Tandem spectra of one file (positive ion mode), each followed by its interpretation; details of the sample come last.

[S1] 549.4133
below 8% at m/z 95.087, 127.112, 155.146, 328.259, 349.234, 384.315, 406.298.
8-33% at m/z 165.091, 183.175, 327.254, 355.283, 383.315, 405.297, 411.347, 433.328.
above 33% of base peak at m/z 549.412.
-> Fragment formulas: 383.315 C21H44NaO4+, 327.254 C19H35O4+. Likely formula C31H58O6 ([M+Na]+, ion C31H58NaO6+). Class: Glycerolipids. Retention time: 11.2 min.

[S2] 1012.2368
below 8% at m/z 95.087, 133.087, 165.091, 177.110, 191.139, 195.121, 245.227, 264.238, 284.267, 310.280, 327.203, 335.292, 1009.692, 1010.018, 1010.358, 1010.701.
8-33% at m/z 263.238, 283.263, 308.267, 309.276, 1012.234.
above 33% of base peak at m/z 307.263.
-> Unassigned. Retention time: 11.3 min.

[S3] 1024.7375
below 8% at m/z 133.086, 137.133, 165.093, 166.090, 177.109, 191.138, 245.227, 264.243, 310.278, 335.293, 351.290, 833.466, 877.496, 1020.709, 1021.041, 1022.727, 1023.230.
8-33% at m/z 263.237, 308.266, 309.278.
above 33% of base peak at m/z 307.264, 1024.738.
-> No confident match or formula. Retention time: 11.6 min.

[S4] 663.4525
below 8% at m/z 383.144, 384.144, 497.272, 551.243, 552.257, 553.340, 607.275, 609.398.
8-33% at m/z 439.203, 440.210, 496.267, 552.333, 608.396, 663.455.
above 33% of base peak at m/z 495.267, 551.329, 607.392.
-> Level 2: Tris(2,4-di-tert-butylphenyl)phosphate | C42H63O4P | [M+H]+ | c1(C(C)(C)C)cc(C(C)(C)C)ccc1OP(=O)(Oc1ccc(C(C)(C)C)cc1C(C)(C)C)Oc1ccc(C(C)(C)C)cc1C(C)(C)C. Retention time: 11.7 min.

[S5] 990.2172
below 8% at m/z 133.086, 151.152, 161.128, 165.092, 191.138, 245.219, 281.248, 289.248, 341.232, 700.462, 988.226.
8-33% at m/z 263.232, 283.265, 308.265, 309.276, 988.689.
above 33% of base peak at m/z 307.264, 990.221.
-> Not annotated. Retention time: 12.0 min.

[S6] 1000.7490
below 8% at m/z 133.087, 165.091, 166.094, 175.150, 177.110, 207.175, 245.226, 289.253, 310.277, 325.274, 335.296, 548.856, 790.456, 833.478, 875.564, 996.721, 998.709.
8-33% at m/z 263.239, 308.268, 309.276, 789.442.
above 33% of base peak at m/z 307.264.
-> No annotation. Retention time: 12.1 min.

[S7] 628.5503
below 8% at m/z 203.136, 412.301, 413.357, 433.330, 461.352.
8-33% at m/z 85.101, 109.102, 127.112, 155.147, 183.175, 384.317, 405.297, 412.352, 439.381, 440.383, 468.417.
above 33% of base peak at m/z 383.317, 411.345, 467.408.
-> Level 3: TG 34:0 | C37H70O6 | [M+NH4]+. Retention time: 13.1 min.

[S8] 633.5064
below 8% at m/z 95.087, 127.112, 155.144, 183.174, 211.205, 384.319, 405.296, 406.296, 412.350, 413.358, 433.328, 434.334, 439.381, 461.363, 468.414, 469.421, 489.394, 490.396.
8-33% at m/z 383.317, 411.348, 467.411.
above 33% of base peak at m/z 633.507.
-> Main product ions: 411.348 C25H47O4+, 383.317 C23H43O4+. Likely formula C37H70O6 ([M+Na]+, ion C37H70NaO6+). Class: Glycerolipids. Retention time: 13.1 min.

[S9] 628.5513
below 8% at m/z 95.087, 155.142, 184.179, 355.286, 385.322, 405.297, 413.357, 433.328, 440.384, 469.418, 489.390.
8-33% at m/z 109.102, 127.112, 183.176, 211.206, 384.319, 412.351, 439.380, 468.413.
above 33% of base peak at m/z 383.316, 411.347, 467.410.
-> [M+NH4]+ of TG 34:0, C37H70O6 (rule-based lipid annotation). Retention time: 13.2 min.

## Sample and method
Source given for the study: food metagenome
Acquired on: maXis
This injection: food category: food_source_plant; extract: ethanol-water (9:1); method: C18 reverse phase UHPLC, ESI positive, Bruker maXis impact HD; material: Juice_with_coconut; setting: liquid
Project: GFOP - Food - Beverage - Data set 1
